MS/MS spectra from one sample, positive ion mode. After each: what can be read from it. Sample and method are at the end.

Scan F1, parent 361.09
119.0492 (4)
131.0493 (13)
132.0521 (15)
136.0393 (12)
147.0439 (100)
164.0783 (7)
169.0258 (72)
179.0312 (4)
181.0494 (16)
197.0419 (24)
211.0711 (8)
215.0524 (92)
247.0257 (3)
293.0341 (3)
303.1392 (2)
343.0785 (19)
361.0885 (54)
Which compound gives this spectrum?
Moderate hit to 1,3,4-trihydroxy-5-[(E)-3-(4-hydroxyphenyl)prop-2-enoyl]oxycyclohexane-1-carboxylic acid, O=C(C=Cc1ccc(O)cc1)OC1CC(O)(C(=O)O)CC(O)C1O; C16H18O8 as [M+Na]+. The formula is firmer than the structure. (Organooxygen compounds). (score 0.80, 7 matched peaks). Retention 45 s.
Peaks:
  119.0492 C8H7O+
  147.0439 C9H7O2+
  169.0258 C9H6NaO2+
  179.0312 C7H8NaO4+
  197.0419 C7H10NaO5+
  215.0524 C7H12NaO6+
  343.0785 C16H16NaO7+
  361.0885 C16H18NaO8+ precursor

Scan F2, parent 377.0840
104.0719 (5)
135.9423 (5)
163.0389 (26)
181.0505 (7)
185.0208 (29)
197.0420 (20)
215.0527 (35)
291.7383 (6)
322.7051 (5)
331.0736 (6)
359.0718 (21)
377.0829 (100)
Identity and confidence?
Level 2: Chlorogenic Acid | C16H18O9 | [M+Na]+ | O=C(C=Cc1ccc(O)c(O)c1)OC1CC(O)(C(=O)O)CC(O)C1O. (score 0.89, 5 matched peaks). Retention 70 s.
Peaks:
  163.0389 C9H7O3+ caffeoyl acylium
  185.0208 C9H6NaO3+
  197.0420 C7H10NaO5+
  215.0527 C7H12NaO6+
  359.0718 C16H16NaO8+
  377.0829 C16H18NaO9+ precursor

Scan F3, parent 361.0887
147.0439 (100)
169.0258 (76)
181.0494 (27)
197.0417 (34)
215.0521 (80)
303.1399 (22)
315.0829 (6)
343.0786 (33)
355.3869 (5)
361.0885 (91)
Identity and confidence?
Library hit: 1,3,4-trihydroxy-5-[(E)-3-(4-hydroxyphenyl)prop-2-enoyl]oxycyclohexane-1-carboxylic acid; C16H18O8; [M+Na]+; O=C(C=Cc1ccc(O)cc1)OC1CC(O)(C(=O)O)CC(O)C1O. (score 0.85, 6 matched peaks). Retention 84 s.
Peaks:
  147.0439 C9H7O2+ coumaroyl acylium
  169.0258 C9H6NaO2+
  197.0417 C7H10NaO5+
  215.0521 C7H12NaO6+
  315.0829 C15H16NaO6+
  343.0786 C16H16NaO7+
  361.0885 C16H18NaO8+ precursor

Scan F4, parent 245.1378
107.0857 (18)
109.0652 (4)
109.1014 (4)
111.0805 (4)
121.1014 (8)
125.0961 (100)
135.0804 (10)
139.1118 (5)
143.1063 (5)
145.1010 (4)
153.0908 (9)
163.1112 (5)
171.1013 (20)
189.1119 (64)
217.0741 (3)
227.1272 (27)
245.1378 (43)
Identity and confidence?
No annotation. Retention 119 s.

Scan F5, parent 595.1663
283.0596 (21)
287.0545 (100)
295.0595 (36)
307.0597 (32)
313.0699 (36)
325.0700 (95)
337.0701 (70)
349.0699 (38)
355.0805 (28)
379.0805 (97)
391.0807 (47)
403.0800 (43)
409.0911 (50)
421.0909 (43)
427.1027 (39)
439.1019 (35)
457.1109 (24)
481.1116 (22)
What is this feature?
[M+H]+ of Vicenin 2 (C27H30O15); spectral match. O=c1cc(-c2ccc(O)cc2)oc2c(C3OC(CO)C(O)C(O)C3O)c(O)c(C3OC(CO)C(O)C(O)C3O)c(O)c12. Compound class: Flavonoids. Retention 131 s.
Peaks:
  287.0545 C15H11O6+
  295.0595 C17H11O5+
  307.0597 C18H11O5+
  313.0699 C17H13O6+
  325.0700 C18H13O6+
  337.0701 C19H13O6+
  355.0805 C19H15O7+
  427.1027 C22H19O9+
  457.1109 C23H21O10+
  481.1116 C25H21O10+

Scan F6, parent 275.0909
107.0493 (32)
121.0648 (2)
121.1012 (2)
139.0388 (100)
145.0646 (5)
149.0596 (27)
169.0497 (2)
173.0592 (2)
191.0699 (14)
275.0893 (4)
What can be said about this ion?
[M+H]+, C15H14O5, Oc1ccc(C2Oc3cc(O)cc(O)c3CC2O)cc1, Afzelechin [level 2]. Retention 133 s.
Peaks:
  107.0493 C7H7O+ hydroxybenzyl
  121.0648 C8H9O+
  139.0388 C7H7O3+
  145.0646 C10H9O+
  149.0596 C9H9O2+
  169.0497 C8H9O4+
  173.0592 C11H9O2+
  191.0699 C11H11O3+
  275.0893 C15H15O5+ precursor

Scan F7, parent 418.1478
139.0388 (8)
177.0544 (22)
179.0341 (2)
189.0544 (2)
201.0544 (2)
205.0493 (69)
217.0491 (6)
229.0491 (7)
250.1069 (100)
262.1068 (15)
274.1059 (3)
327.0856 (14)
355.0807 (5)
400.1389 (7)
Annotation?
Tentative: N-ethyl-2-pyrrolidinone substituted flavan-3-ols (three hydroxy groups on B-ring) (C21H23NO8, [M+H]+), CCN1C(=O)CCC1c1c(O)cc(O)c2c1OC(c1cc(O)c(O)c(O)c1)C(O)C2, or a close isomer. Belongs to Flavonoids. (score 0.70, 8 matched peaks). Retention 137 s.
Peaks:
  139.0388 C7H7O3+
  177.0544 C10H9O3+
  189.0544 C11H9O3+
  201.0544 C12H9O3+
  205.0493 C11H9O4+
  217.0491 C12H9O4+
  250.1069 C13H16NO4+

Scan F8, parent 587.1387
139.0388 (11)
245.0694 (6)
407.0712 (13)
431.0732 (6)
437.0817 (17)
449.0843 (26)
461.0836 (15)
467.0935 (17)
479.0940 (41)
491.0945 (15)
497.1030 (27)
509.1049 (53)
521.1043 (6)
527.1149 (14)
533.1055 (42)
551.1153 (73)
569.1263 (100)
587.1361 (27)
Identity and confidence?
Tentative: Schaftoside (C26H28O14, [M+Na]+), O=c1cc(-c2ccc(O)cc2)oc2c(C3OCC(O)C(O)C3O)c(O)c(C3OC(CO)C(O)C(O)C3O)c(O)c12, or a close isomer. The isomer Isoschaftoside (O=c1cc(-c2ccc(O)cc2)oc2c(C3OC(CO)C(O)C(O)C3O)c(O)c(C3OCC(O)C(O)C3O)c(O)c12) fits about as well. Retention 143 s.
Peaks:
  467.0935 C22H20NaO10+
  479.0940 C23H20NaO10+
  497.1030 C23H22NaO11+
  509.1049 C24H22NaO11+
  527.1149 C24H24NaO12+
  569.1263 C26H26NaO13+
  587.1361 C26H28NaO14+ precursor

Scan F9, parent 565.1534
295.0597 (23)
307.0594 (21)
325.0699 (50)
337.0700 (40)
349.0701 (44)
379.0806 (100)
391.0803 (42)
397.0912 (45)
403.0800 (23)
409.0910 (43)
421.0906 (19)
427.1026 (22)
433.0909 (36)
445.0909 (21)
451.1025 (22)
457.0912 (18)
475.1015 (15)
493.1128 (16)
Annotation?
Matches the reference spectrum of Isoschaftoside. Formula C26H28O14, ion [M+H]+, structure O=c1cc(-c2ccc(O)cc2)oc2c(C3OC(CO)C(O)C(O)C3O)c(O)c(C3OCC(O)C(O)C3O)c(O)c12. Could also be Schaftoside (O=c1cc(-c2ccc(O)cc2)oc2c(C3OCC(O)C(O)C3O)c(O)c(C3OC(CO)C(O)C(O)C3O)c(O)c12). Retention 147 s.
Peaks:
  295.0597 C17H11O5+
  307.0594 C18H11O5+
  325.0699 C18H13O6+
  337.0700 C19H13O6+
  397.0912 C21H17O8+
  403.0800 C23H15O7+
  421.0906 C23H17O8+
  427.1026 C22H19O9+
  433.0909 C24H17O8+
  451.1025 C24H19O9+
  475.1015 C26H19O9+
  493.1128 C26H21O10+

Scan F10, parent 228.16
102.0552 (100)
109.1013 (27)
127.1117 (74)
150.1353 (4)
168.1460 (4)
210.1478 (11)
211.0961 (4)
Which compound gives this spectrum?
[M+H]+ of C8-homoserine lactone (C12H21NO3); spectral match. CCCCCCCC(=O)NC1CCOC1=O. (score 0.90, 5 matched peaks). Retention 221 s.
Peaks:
  102.0552 C4H8NO2+ (piece *NC1CCOC1=O)
  109.1013 C8H13+
  127.1117 C8H15O+ (piece *C(=O)CCCCCCC)
  210.1478 C12H20NO2+

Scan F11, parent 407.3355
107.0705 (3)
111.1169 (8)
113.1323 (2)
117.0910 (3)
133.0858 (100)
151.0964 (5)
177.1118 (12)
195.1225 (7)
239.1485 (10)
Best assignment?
[M+H]+ of C22H46O6. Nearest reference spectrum Laureth-5, CCCCCCCCCCCCOCCOCCOCCOCCOCCO; the fit is partial, so an isomer is as likely. Chain, branch and double-bond positions are not determined. Belongs to Organic oxygen compounds > Organooxygen compounds. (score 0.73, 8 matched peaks). Retention 339 s.
Peaks:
  111.1169 C8H15+
  113.1323 C8H17+
  117.0910 C6H13O2+
  151.0964 C6H15O4+
  195.1225 C8H19O5+
  239.1485 C10H23O6+

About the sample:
Listed for the study as a whole: Homo sapiens, Felis catus
Instrument: qExactive
Method: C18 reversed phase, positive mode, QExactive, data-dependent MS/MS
Extract: 70% methanol swab extract
Title: Fermentation Festival Samples GNPS
Keywords: Fermentation
